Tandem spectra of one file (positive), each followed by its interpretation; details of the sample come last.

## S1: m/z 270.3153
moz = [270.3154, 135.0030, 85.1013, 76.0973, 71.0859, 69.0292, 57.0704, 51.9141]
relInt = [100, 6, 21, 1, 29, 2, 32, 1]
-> Composition C18H40N+; not identified further. Class: Organonitrogen compounds. It comes off at 6.9 min.
Annotated peaks: 270.3154 C18H40N+ precursor; 85.1013 C6H13+; 71.0859 C5H11+; 57.0704 C4H9+

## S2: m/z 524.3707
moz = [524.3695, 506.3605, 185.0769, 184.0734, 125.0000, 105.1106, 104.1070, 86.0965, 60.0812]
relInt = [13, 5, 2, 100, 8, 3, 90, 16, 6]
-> Lipid: LPC 18:0 (C26H54NO7P, [M+H]+). Branching and the place of the chain on the backbone are not determined. It comes off at 6.9 min.
Annotated peaks: 524.3695 C26H55NO7P+ precursor; 506.3605 C26H53NO6P+; 184.0734 C5H15NO4P+; 125.0000 C2H6O4P+; 104.1070 C5H14NO+; 86.0965 C5H12N+; 60.0812 C3H10N+

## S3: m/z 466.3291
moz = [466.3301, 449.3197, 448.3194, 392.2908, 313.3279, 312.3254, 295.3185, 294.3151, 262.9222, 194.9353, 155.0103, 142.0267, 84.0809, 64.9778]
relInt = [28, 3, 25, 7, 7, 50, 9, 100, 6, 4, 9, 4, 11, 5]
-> Likely formula C23H48NO6P ([M+H]+, ion C23H49NO6P+). It comes off at 6.9 min.
Annotated peaks: 466.3301 C23H49NO6P+ precursor; 448.3194 C23H47NO5P+; 312.3254 C20H42NO+; 294.3151 C20H40N+; 155.0103 C3H8O5P+; 142.0267 C2H9NO4P+; 84.0809 C5H10N+

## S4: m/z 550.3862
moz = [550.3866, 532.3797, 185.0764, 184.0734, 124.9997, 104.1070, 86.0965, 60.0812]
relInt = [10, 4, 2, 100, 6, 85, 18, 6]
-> LPC 20:1, C28H56NO7P, [M+H]+; lysophosphatidylcholine by its class-specific fragments. It comes off at 7.0 min.
Annotated peaks: 550.3866 C28H57NO7P+ precursor; 184.0734 C5H15NO4P+; 124.9997 C2H6O4P+; 104.1070 C5H14NO+; 86.0965 C5H12N+; 60.0812 C3H10N+

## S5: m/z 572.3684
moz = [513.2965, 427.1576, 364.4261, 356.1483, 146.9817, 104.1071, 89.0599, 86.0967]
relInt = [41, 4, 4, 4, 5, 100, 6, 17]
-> Likely formula C28H56NO7P ([M+Na]+, ion C28H56NNaO7P+). Class: Glycerophospholipids. It comes off at 7.0 min.
Annotated peaks: 513.2965 C25H47NaO7P+; 146.9817 C2H5NaO4P+; 104.1071 C5H14NO+; 86.0967 C5H12N+

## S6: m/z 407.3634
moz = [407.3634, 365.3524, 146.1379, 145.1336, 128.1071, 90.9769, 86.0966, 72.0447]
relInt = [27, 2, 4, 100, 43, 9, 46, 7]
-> Likely formula C25H46N2O2 ([M+H]+, ion C25H47N2O2+). Class: Carboximidic acids and derivatives. It comes off at 7.1 min.
Annotated peaks: 407.3634 C25H47N2O2+ precursor; 145.1336 C7H17N2O+; 128.1071 C7H14NO+; 86.0966 C5H12N+; 72.0447 C3H6NO+

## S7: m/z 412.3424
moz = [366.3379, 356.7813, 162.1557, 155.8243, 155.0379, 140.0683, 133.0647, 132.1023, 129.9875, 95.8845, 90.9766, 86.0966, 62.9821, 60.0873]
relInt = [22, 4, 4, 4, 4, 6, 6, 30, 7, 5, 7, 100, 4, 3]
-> Composition C24H46NO4+; not identified further. It comes off at 7.1 min.
Annotated peaks: 366.3379 C23H44NO2+; 133.0647 C9H9O+; 132.1023 C6H14NO2+; 86.0966 C5H12N+

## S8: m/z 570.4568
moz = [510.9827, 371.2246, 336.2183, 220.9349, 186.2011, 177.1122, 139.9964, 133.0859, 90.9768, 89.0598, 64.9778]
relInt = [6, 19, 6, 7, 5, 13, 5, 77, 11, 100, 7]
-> Likely formula C29H60O9 ([M+NH4]+, ion C29H64NO9+). It comes off at 7.1 min.
Annotated peaks: 177.1122 C8H17O4+; 133.0859 C6H13O3+; 89.0598 C4H9O2+
Candidates for C29H60O9 [M+NH4]+, with the chance of each: 26% CCCCCCCCCCCC(C)OCCOCCOCCOCCOCCOCCOCCOCCO; 14% CCCCCCCCCCCCCOCCOCCOCCOCCOCCOCCOCCOCCO; 4% CCCCCCCCCCC(CC)OCCOCCOCCOCCOCCOCCOCCOCCO (in silico); 3% CCCCCCC(CCCCCC)OCCOCCOCCOCCOCCOCCOCCOCCO (in silico); 53% other

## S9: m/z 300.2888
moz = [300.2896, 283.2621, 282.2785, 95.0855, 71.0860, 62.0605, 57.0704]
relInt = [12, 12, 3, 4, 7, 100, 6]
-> Level 2: Palmitoylethanolamide | C18H37NO2 | [M+H]+ | CCCCCCCCCCCCCCCC(=O)NCCO Chain isomers are possible. It comes off at 7.1 min.
Annotated peaks: 300.2896 C18H38NO2+ precursor; 283.2621 C18H35O2+; 282.2785 C18H36NO+; 95.0855 C7H11+; 71.0860 C5H11+; 62.0605 C2H8NO+; 57.0704 C4H9+

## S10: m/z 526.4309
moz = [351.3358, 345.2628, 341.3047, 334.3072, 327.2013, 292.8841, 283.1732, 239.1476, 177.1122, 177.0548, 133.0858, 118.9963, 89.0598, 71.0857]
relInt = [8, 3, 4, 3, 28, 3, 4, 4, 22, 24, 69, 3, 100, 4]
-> Likely formula C27H56O8 ([M+NH4]+, ion C27H60NO8+). Class: Organooxygen compounds. It comes off at 7.2 min.
Annotated peaks: 327.2013 C14H31O8+
Candidates for C27H56O8 [M+NH4]+, with the chance of each: 19% CCCCCCCCCCCCCOCCOCCOCCOCCOCCOCCOCCO; 10% CCCCCCCCCCCC(C)OCCOCCOCCOCCOCCOCCOCCO (in silico); 71% other

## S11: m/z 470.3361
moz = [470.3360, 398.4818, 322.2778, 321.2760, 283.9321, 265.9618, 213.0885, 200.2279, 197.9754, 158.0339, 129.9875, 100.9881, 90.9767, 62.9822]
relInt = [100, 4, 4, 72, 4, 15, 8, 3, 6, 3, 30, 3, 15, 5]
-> No annotation. It comes off at 7.2 min.

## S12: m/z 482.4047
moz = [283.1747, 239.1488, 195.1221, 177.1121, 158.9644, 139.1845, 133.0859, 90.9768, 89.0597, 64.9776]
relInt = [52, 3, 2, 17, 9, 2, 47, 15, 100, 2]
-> Likely formula C25H52O7 ([M+NH4]+, ion C25H56NO7+). Class: Organooxygen compounds. It comes off at 7.2 min.
Annotated peaks: 283.1747 C12H27O7+
Candidates for C25H52O7 [M+NH4]+, with the chance of each: 28% CCCCCCCCCCCCCOCCOCCOCCOCCOCCOCCO; 6% CCCCCCCCCCCC(C)OCCOCCOCCOCCOCCOCCO (in silico); 66% other

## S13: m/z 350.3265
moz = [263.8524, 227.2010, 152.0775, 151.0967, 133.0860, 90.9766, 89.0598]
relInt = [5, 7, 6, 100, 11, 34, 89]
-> Likely formula C19H40O4 ([M+NH4]+, ion C19H44NO4+). It comes off at 7.3 min.
Annotated peaks: 151.0967 C6H15O4+
Candidates for C19H40O4 [M+NH4]+, with the chance of each: 50% 2-[2-(2-tridecoxyethoxy)ethoxy]ethanol, CCCCCCCCCCCCCOCCOCCOCCO; 9% 2-[2-(2-tridecan-2-yloxyethoxy)ethoxy]ethanol, CCCCCCCCCCCC(C)OCCOCCOCCO; 41% other

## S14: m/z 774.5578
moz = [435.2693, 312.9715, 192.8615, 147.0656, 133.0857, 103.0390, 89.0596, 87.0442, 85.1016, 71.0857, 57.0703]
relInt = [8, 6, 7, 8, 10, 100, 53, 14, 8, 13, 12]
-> Likely formula C38H76O14 ([M+NH4]+, ion C38H80NO14+). Class: Carboxylic acids and derivatives. It comes off at 7.5 min.
Annotated peaks: 147.0656 C6H11O4+; 133.0857 C6H13O3+; 103.0390 C4H7O3+; 89.0596 C4H9O2+; 87.0442 C4H7O2+; 85.1016 C6H13+; 71.0857 C5H11+; 57.0703 C4H9+
Candidates for C38H76O14 [M+NH4]+, with the chance of each: 30% CCCCCCCCCCCCCCOCCOCCOCCOCCOCCOCCOCCOCCOCCOCCOCCOCC(=O)O; 5% CCCCCCCCCCOCCOCCOCCOCCOCCOCCOCCOCCOCCOCCOCCOCC(=O)OC(C)(C)C; 4% CCCCCCCCCCCCCCOCCOCCOC(=O)COCCOCCOCCOCCOCCOCCOCCOCCOCCO (in silico); 61% other

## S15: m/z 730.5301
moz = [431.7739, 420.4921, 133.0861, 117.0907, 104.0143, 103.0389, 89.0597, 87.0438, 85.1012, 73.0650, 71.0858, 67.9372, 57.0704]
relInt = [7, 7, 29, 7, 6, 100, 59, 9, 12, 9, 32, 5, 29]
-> Likely formula C36H72O13 ([M+NH4]+, ion C36H76NO13+). It comes off at 7.5 min.
Annotated peaks: 133.0861 C6H13O3+; 117.0907 C6H13O2+; 103.0389 C4H7O3+; 89.0597 C4H9O2+; 87.0438 C4H7O2+; 85.1012 C6H13+; 73.0650 C4H9O+; 71.0858 C5H11+; 57.0704 C4H9+
Candidates for C36H72O13 [M+NH4]+, with the chance of each: 30% CCCCCCCCCCCCCCOCCOCCOCCOCCOCCOCCOCCOCCOCCOCCOCC(=O)O; 14% CCCCCCCCCCOCCOCCOCCOCCOCCOCCOCCOCCOCCOCCOCC(=O)OC(C)(C)C; 56% other

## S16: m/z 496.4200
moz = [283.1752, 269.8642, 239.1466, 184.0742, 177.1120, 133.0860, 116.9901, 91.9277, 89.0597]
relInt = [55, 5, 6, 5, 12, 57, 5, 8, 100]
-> Likely formula C26H54O7 ([M+NH4]+, ion C26H58NO7+). Class: Organooxygen compounds. It comes off at 7.6 min.
Annotated peaks: 283.1752 C12H27O7+
Candidates for C26H54O7 [M+NH4]+, with the chance of each: 30% 3,6,9,12,15,18-Hexaoxadotriacontan-1-ol, CCCCCCCCCCCCCCOCCOCCOCCOCCOCCOCCO; 7% CCCCCCCCCCCCC(C)OCCOCCOCCOCCOCCOCCO (in silico); 63% other

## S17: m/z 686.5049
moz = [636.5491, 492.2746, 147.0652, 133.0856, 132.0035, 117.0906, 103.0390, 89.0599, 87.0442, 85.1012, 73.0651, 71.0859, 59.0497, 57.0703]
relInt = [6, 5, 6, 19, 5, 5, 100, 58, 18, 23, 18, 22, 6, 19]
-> Likely formula C34H68O12 ([M+NH4]+, ion C34H72NO12+). Class: Carboxylic acids and derivatives. It comes off at 7.6 min.
Annotated peaks: 147.0652 C6H11O4+; 133.0856 C6H13O3+; 117.0906 C6H13O2+; 103.0390 C4H7O3+; 89.0599 C4H9O2+; 87.0442 C4H7O2+; 85.1012 C6H13+; 73.0651 C4H9O+; 71.0859 C5H11+; 59.0497 C3H7O+; 57.0703 C4H9+
Candidates for C34H68O12 [M+NH4]+, with the chance of each: 11% CCCCCCCCCCCCCCOCCOCCOCCOCCOCCOCCOCCOCCOCCOCC(=O)O; 7% CCCCCCCCCCOCCOCCOCCOCCOCCOCCOCCOCCOCCOCC(=O)OC(C)(C)C; 5% CCCCCCCCCCCCCCOC(=O)COCCOCCOCCOCCOCCOCCOCCOCCOCCO (in silico); 77% other

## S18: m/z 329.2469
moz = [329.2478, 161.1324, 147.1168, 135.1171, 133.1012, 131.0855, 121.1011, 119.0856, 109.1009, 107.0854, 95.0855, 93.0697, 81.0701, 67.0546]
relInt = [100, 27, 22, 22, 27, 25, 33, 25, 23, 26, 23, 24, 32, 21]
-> Composition C22H33O2+; not identified further. It comes off at 7.6 min.
Annotated peaks: 329.2478 C22H33O2+ precursor; 161.1324 C12H17+; 147.1168 C11H15+; 135.1171 C10H15+; 133.1012 C10H13+; 131.0855 C10H11+; 121.1011 C9H13+; 119.0856 C9H11+; 109.1009 C8H13+; 107.0854 C8H11+; 95.0855 C7H11+; 93.0697 C7H9+; 81.0701 C6H9+; 67.0546 C5H7+

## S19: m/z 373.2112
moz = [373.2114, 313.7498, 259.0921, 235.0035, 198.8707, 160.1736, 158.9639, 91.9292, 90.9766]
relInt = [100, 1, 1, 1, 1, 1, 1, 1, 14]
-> No annotation. It comes off at 7.6 min.

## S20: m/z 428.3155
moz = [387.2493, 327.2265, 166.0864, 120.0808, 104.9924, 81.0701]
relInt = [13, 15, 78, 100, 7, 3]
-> C27H41NO3, seen as [M+H]+: FA 18:2 amide of phenylalanine. It comes off at 7.7 min.
Annotated peaks: 166.0864 C9H12NO2+; 120.0808 C8H10N+; 81.0701 C6H9+

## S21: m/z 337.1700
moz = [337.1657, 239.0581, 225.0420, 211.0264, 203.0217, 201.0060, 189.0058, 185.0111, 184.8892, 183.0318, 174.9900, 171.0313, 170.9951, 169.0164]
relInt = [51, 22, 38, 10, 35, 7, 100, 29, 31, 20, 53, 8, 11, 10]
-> Unknown. It comes off at 7.7 min.

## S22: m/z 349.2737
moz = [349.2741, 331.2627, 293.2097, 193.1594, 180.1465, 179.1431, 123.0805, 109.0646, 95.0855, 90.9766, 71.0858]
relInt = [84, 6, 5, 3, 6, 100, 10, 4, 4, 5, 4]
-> Composition C22H37O3+; not identified further. It comes off at 7.8 min.
Annotated peaks: 349.2741 C22H37O3+ precursor; 331.2627 C22H35O2+; 179.1431 C12H19O+; 123.0805 C8H11O+

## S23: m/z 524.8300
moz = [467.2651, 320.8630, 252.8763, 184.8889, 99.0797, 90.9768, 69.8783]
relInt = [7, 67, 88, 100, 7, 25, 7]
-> Unknown. It comes off at 7.8 min.

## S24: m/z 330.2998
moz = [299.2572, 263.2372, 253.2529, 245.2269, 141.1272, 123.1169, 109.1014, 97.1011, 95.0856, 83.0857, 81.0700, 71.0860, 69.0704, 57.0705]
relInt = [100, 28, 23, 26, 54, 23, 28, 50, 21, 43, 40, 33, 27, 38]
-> Composition C19H40NO3+; not identified further. It comes off at 7.9 min.
Annotated peaks: 299.2572 C18H35O3+; 263.2372 C18H31O+; 253.2529 C17H33O+; 245.2269 C18H29+; 141.1272 C9H17O+; 123.1169 C9H15+; 109.1014 C8H13+; 97.1011 C7H13+; 95.0856 C7H11+; 83.0857 C6H11+; 81.0700 C6H9+; 71.0860 C5H11+; 69.0704 C5H9+; 57.0705 C4H9+

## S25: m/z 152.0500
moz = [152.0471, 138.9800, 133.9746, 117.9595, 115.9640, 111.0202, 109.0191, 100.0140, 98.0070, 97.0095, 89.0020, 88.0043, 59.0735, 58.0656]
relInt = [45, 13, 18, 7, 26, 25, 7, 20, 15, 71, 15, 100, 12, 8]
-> Unassigned. It comes off at 8.1 min.

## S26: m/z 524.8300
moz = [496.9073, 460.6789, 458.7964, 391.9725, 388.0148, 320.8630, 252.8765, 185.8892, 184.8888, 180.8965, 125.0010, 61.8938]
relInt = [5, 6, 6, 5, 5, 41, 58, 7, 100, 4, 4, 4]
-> Unknown. It comes off at 8.3 min.

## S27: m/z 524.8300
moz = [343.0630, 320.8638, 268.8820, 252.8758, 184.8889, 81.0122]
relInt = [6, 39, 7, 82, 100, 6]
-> No confident match or formula. It comes off at 8.9 min.

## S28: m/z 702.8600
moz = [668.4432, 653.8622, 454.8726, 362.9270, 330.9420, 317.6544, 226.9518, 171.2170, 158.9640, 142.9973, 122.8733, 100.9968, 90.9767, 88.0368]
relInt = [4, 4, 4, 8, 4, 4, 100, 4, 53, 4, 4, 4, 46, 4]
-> Unknown. It comes off at 9.0 min.

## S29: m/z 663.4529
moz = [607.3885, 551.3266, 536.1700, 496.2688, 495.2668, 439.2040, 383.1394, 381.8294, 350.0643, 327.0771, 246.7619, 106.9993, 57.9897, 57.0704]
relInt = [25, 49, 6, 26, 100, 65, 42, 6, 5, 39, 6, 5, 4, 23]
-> Unknown. It comes off at 10.1 min.

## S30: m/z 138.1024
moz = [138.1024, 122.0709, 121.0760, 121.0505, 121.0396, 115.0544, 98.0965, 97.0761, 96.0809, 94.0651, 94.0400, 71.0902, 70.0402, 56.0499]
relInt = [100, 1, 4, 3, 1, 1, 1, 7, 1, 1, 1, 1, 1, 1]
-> Composition C7H12N3+; not identified further. Class: Diazines. It comes off at 11.8 min.
Annotated peaks: 138.1024 C7H12N3+ precursor; 122.0709 C6H8N3+; 121.0760 C7H9N2+; 98.0965 C6H12N+; 97.0761 C5H9N2+; 96.0809 C6H10N+; 94.0651 C6H8N+; 94.0400 C4H4N3+; 56.0499 C3H6N+

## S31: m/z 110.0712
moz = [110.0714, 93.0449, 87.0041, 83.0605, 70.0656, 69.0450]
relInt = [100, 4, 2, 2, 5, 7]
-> Composition C5H8N3+; not identified further. It comes off at 11.8 min.
Annotated peaks: 110.0714 C5H8N3+ precursor; 93.0449 C5H5N2+; 83.0605 C4H7N2+; 70.0656 C4H8N+; 69.0450 C3H5N2+

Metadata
Species: Homo sapiens
Instrument: Q Exactive
Preparation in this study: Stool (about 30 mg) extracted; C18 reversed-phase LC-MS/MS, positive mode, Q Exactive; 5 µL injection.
Study design: Human stool samples from people with inflammatory bowel disease were analysed by untargeted LC-MS/MS in positive mode. The set includes solvent blanks, washes, standard mixes and a QC.
Clinical group: inflammatory bowel disease
Method: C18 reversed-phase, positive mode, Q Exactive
Material: feces
Study: SEED - Hyperbaric
Keywords: stool
